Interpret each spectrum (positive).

{"spectrum": 1, "pepmass": 295.1658, "precursor_charge": "1+", "mass_to_charge": [139.0503, 295.1660, 151.0391, 69.0703, 121.0397, 93.0701, 95.0858, 125.0600, 209.1174, 121.1015, 97.0650, 83.0494, 109.0648, 139.1120, 81.0338, 123.0807, 69.0340, 55.0548], "rel_int": [100.0, 94.6, 37.4, 9.6, 9.4, 7.6, 7.3, 5.4, 5.1, 4.9, 4.8, 4.3, 4.1, 4.1, 3.8, 3.8, 3.6, 3.5], "label": ["C6H7N2O2+", "C15H23N2O4+ precursor", "C8H7O3+", "C5H9+", "C6H5N2O+", "C7H9+", "C7H11+", "C7H9O2+", "C12H17O3+ (loss of C3H6N2O)", "C9H13+", "C6H9O+", "C5H7O+", "C7H9O+", "C9H15O+", "", "", "", ""]}
Assignment: Likely formula C15H22N2O4 ([M+H]+, ion C15H23N2O4+). Confidence 0.71. tR 2.8 min.

{"spectrum": 2, "pepmass": 231.1382, "precursor_charge": "1+", "mass_to_charge": [173.0964, 99.0442, 231.1407, 139.0753, 149.0963, 171.1170, 213.1289, 189.1277, 71.0495, 93.0701, 107.0856, 131.0858, 97.0653, 145.1013, 111.0446, 121.0651, 213.1105, 125.0962], "rel_int": [100.0, 46.9, 45.7, 42.4, 41.3, 39.0, 37.3, 34.2, 25.4, 24.3, 23.7, 18.8, 16.6, 16.3, 16.3, 15.0, 13.3, 13.1], "label": ["C12H13O+ (loss of C3H6O)", "C5H7O2+", "C15H19O2+ precursor", "C8H11O2+ (loss of C7H8)", "C10H13O+ (loss of C5H6O)", "C13H15+ (loss of C2H4O2)", "", "C13H17O+ (loss of C2H2O)", "C4H7O+", "C7H9+", "C8H11+", "C10H11+", "C6H9O+", "C11H13+ (loss of C4H6O2)", "C6H7O2+", "C8H9O+", "", "C8H13O+"]}
Assignment: The ion is C15H19O2+. Confidence 1.00. tR 2.7 min.

{"spectrum": 3, "pepmass": 217.1548, "precursor_charge": "1+", "mass_to_charge": [217.1550, 85.0398, 142.1229, 114.1279, 60.0449, 87.0555, 71.0859, 157.1225, 99.0805, 125.0962, 74.0604, 107.0856, 55.0548, 168.1019, 124.1122, 79.0545, 103.0504, 185.1284], "rel_int": [100.0, 70.0, 64.5, 37.0, 36.3, 34.1, 27.8, 26.7, 21.0, 20.0, 17.9, 14.5, 10.5, 9.5, 9.0, 8.4, 7.9, 7.5], "label": ["C10H21N2O3+ precursor", "C3H5N2O+", "C8H16NO+ (loss of C2H5NO2)", "C7H16N+", "C2H6NO+", "C3H7N2O+", "C5H11+", "C9H17O2+ (loss of CH4N2O)", "C6H11O+", "C8H13O+ (loss of C2H8N2O2)", "C3H8NO+", "C8H11+", "C4H7+", "C9H14NO2+ (loss of CH7NO)", "C8H14N+ (loss of C2H7NO3)", "C6H7+", "C3H7N2O2+", "C9H17N2O2+ (loss of CH4O)"]}
Assignment: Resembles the [M+NH4]+ spectrum of prima-1 (O=C1C2CCN(CC2)C1(CO)CO, m/z 203.1390); the precursor differs by +CH2. 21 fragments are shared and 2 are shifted. That gives C10H17NO3 ([M+NH4]+). Probably one more CH2 (methylated form or homolog); the site is not known. Treat the relationship as a lead only. tR 2.8 min.

{"spectrum": 4, "pepmass": 331.1541, "precursor_charge": "1+", "mass_to_charge": [151.0756, 137.0600, 151.0393, 287.1287, 189.0912, 255.1021, 207.0661, 163.0760, 227.1074, 285.1114, 195.0807, 253.1225, 209.1175, 223.0755, 253.0863, 91.0544, 149.0601, 179.0709], "rel_int": [100.0, 63.3, 39.8, 34.2, 30.4, 29.7, 24.4, 23.9, 22.7, 16.8, 14.2, 13.1, 12.8, 12.4, 10.5, 10.3, 9.8, 9.7], "label": ["C9H11O2+", "C8H9O2+", "C8H7O3+", "C17H19O4+ (loss of C2H4O)", "C12H13O2+", "C16H15O3+ (loss of C3H8O2)", "C11H11O4+", "C10H11O2+", "C15H15O2+", "", "C14H11O+", "C17H17O2+ (loss of C2H6O3)", "C12H17O3+", "", "C16H13O3+ (loss of C3H10O2)", "C7H7+", "C9H9O2+", "C10H11O3+"]}
Assignment: The ion is C19H23O5+. Confidence 1.00. tR 2.8 min.

{"spectrum": 5, "pepmass": 302.1959, "precursor_charge": "1+", "mass_to_charge": [127.0755, 142.0864, 188.0919, 99.0440, 83.0493, 231.1380, 167.1075, 249.1488, 267.1587, 256.1913, 132.0293, 96.0807, 160.0970, 109.0649, 189.1277, 191.1068, 153.0912, 149.0967], "rel_int": [100.0, 56.7, 52.1, 32.9, 27.8, 22.6, 15.4, 15.0, 14.3, 13.9, 12.2, 11.9, 9.8, 9.3, 8.7, 8.5, 7.0, 7.0], "label": ["C7H11O2+", "C7H12NO2+", "C8H14NO4+", "C5H7O2+", "C5H7O+", "C15H19O2+ (loss of H9NO3)", "C10H15O2+", "C15H21O3+ (loss of 2 H2O + NH3)", "C15H23O4+ (loss of H2O + NH3)", "C14H26NO3+ (loss of CH2O2)", "C4H6NO4+", "C6H10N+", "C7H14NO3+", "C7H9O+", "C13H17O+", "C12H15O2+", "C9H13O2+", "C10H13O+"]}
Assignment: Likely formula C15H27NO5 ([M+H]+, ion C15H28NO5+). Class: Carboxylic acids and derivatives. Confidence 0.92. tR 2.7 min.

{"spectrum": 6, "pepmass": 379.1389, "precursor_charge": "1+", "mass_to_charge": [207.0654, 181.0497, 179.0704, 333.1332, 167.0703, 181.0850, 301.1077, 273.1111, 241.0859, 153.0551, 121.0652, 91.0544, 269.0815, 137.0598, 193.0856, 213.0912, 171.0658, 312.1573], "rel_int": [100.0, 87.7, 25.8, 14.1, 11.5, 8.9, 7.9, 6.3, 6.2, 4.6, 4.2, 3.4, 3.4, 3.1, 3.0, 2.5, 2.4, 2.1], "label": ["C11H11O4+", "C9H9O4+", "C10H11O3+", "C18H21O6+ (loss of CH2O2)", "C9H11O3+", "", "C17H17O5+ (loss of C2H6O3)", "", "C15H13O3+", "C8H9O3+", "C8H9O+", "", "", "", "", "", "", ""]}
Assignment: Likely formula C19H22O8 ([M+H]+, ion C19H23O8+). Confidence 0.96. tR 2.7 min.
Structure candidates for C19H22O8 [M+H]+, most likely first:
- COc1cc(C(=O)C(CO)c2cc(OC)c(O)c(OC)c2)cc(OC)c1O: 19%
- COc1cc(C(=O)C(CO)Oc2c(OC)cccc2OC)cc(OC)c1O: 7%
- none of these: 74%

{"spectrum": 7, "pepmass": 435.1652, "precursor_charge": "1+", "mass_to_charge": [167.0705, 181.0498, 233.0812, 417.1553, 107.0494, 221.0817, 263.0919, 251.0913, 201.0548, 187.0755, 205.0861, 235.0963, 145.0650, 218.0584, 173.0595, 161.0601, 387.1443, 399.1457], "rel_int": [100.0, 74.9, 70.6, 25.0, 16.6, 13.1, 10.7, 8.6, 8.0, 7.2, 7.0, 6.2, 6.1, 5.5, 5.1, 5.1, 4.3, 4.1], "label": ["C9H11O3+", "C9H9O4+", "C13H13O4+", "C22H25O8+ (loss of H2O)", "C7H7O+", "C12H13O4+", "C14H15O5+", "C13H15O5+", "C12H9O3+", "C12H11O2+", "C12H13O3+", "C13H15O4+", "C10H9O+", "", "C11H9O2+", "C10H9O2+", "C21H23O7+ (loss of CH4O2)", ""]}
Assignment: Likely formula C22H26O9 ([M+H]+, ion C22H27O9+). Class: Furanoid lignans. Confidence 1.00. tR 2.7 min.
Structure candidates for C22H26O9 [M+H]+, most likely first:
- Ciwujiatone, COc1cc(C(=O)C2COC(c3cc(OC)c(O)c(OC)c3)C2CO)cc(OC)c1O: 45%
- COc1cc(C2OCC3C2COC3(O)c2cc(OC)c(O)c(OC)c2)cc(OC)c1O (in silico): 3%
- none of these: 52%

{"spectrum": 8, "pepmass": 329.2183, "precursor_charge": "1+", "mass_to_charge": [329.2189, 155.1069, 175.1192, 158.0926, 70.0655, 95.0856, 116.0706, 137.0962, 119.0858, 112.0870, 109.1013, 127.1118, 60.0562, 125.0962, 123.0804, 237.0911, 107.0857, 251.1765], "rel_int": [100.0, 37.2, 31.4, 22.2, 12.8, 11.9, 10.0, 9.9, 7.9, 7.0, 6.6, 6.4, 5.7, 5.1, 4.6, 4.6, 4.4, 4.2], "label": ["C15H29N4O4+ precursor", "C9H15O2+", "C6H15N4O2+", "C6H12N3O2+", "C4H8N+", "C7H11+", "C5H10NO2+", "C9H13O+", "C9H11+", "C5H10N3+", "C8H13+", "C8H15O+", "", "C8H13O+", "", "", "C8H11+", "C14H23N2O2+ (loss of CH6N2O2)"]}
Assignment: Likely formula C15H28N4O4 ([M+H]+, ion C15H29N4O4+). Class: Carboxylic acids and derivatives. Confidence 0.97. tR 2.7 min.

{"spectrum": 9, "pepmass": 191.1431, "precursor_charge": "1+", "mass_to_charge": [133.1014, 191.1433, 137.0963, 173.1327, 107.0856, 149.1328, 121.1013, 131.0858, 135.0806, 109.1014, 105.0700, 145.1013, 69.0339, 93.0701, 119.0858, 147.1170, 163.0758, 81.0702], "rel_int": [100.0, 24.0, 17.5, 16.2, 14.2, 12.8, 10.8, 8.6, 8.5, 7.4, 6.7, 5.2, 5.0, 4.6, 4.5, 4.3, 4.2, 4.1], "label": ["C10H13+ (loss of C3H6O)", "C13H19O+ precursor", "C9H13O+ (loss of C4H6)", "C13H17+ (loss of H2O)", "C8H11+ (loss of C5H8O)", "C11H17+ (loss of C2H2O)", "C9H13+ (loss of C4H6O)", "C10H11+ (loss of C3H8O)", "C9H11O+ (loss of C4H8)", "C8H13+ (loss of C5H6O)", "C8H9+ (loss of C5H10O)", "C11H13+ (loss of C2H6O)", "C4H5O+", "C7H9+ (loss of C6H10O)", "C9H11+ (loss of C4H8O)", "C11H15+ (loss of C2H4O)", "", "C6H9+"]}
Assignment: The ion is C13H19O+. Confidence 1.00. tR 2.7 min.

{"spectrum": 10, "pepmass": 482.2599, "precursor_charge": "1+", "mass_to_charge": [153.1276, 181.0499, 115.0390, 133.0498, 135.1169, 97.0285, 87.0442, 69.0339, 85.0285, 71.0495, 81.0702, 93.0700, 312.1797, 140.0470, 231.0661, 145.0497, 107.0858, 127.0389], "rel_int": [100.0, 56.8, 27.4, 17.3, 16.7, 16.7, 8.4, 7.7, 7.1, 6.9, 6.7, 6.2, 4.6, 4.4, 3.8, 3.0, 2.9, 2.8], "label": ["C10H17O+", "C9H9O4+", "C5H7O3+", "C5H9O4+", "C10H15+", "C5H5O2+", "C4H7O2+", "C4H5O+", "C4H5O2+", "C4H7O+", "C6H9+", "C7H9+", "", "", "", "", "", ""]}
Assignment: Likely formula C21H36O11 ([M+NH4]+, ion C21H40NO11+). Confidence 0.98. tR 2.8 min.

{"spectrum": 11, "pepmass": 262.2015, "precursor_charge": "1+", "mass_to_charge": [227.1644, 109.1013, 127.1119, 209.1538, 151.1120, 191.1431, 123.0806, 173.1329, 169.1226, 149.1327, 99.0805, 71.0495, 133.1013, 127.0756, 167.1433, 99.0441, 218.1654, 121.1012], "rel_int": [100.0, 89.6, 83.3, 70.9, 32.3, 23.1, 17.8, 11.6, 11.5, 10.2, 9.9, 9.4, 8.5, 8.1, 7.8, 7.8, 7.3, 6.5], "label": ["C13H23O3+ (loss of H2O + NH3)", "C8H13+", "C8H15O+", "C13H21O2+ (loss of 2 H2O + NH3)", "C10H15O+", "C13H19O+ (loss of H9NO3)", "", "C13H17+ (loss of H11NO4)", "C10H17O2+ (loss of C3H11NO2)", "C11H17+", "C6H11O+", "C4H7O+", "C10H13+", "C7H11O2+", "C11H19O+ (loss of C2H9NO3)", "C5H7O2+", "", "C9H13+"]}
Assignment: Likely formula C13H24O4 ([M+NH4]+, ion C13H28NO4+). Confidence 0.99. tR 2.7 min.
Structure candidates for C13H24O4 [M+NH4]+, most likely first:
- CC(=O)CCC(O)C1(C)CCC(C(C)(C)O)O1: 11%
- none of these: 89%

{"spectrum": 12, "pepmass": 325.0919, "precursor_charge": "1+", "mass_to_charge": [181.0496, 167.0704, 81.0337, 325.0921, 99.0441, 140.0467, 109.0287, 155.0700, 307.1645, 95.0491, 69.0339, 97.0286, 125.0962, 107.0856, 97.0649, 123.0805, 149.0961, 199.0602], "rel_int": [100.0, 16.3, 12.6, 8.6, 8.1, 6.0, 5.5, 5.1, 4.5, 3.9, 3.9, 3.7, 3.7, 3.2, 3.2, 3.2, 2.9, 2.9], "label": ["C9H9O4+", "C9H11O3+", "C5H5O+", "C15H17O8+ precursor", "C5H7O2+", "", "C6H5O2+", "C8H11O3+", "", "", "", "", "", "", "", "", "", ""]}
Assignment: The ion is C15H17O8+. Confidence 0.97. tR 2.8 min.
Structure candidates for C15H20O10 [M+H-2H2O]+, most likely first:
- COc1cc(C(=O)OCC2OC(O)C(O)C(O)C2O)cc(OC)c1O: 16%
- none of these: 84%

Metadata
Sample origin: Homo sapiens
Mass spectrometer: Q Exactive
Sample metadata: material: skin swab
Project: Pharm vs Control Skin study
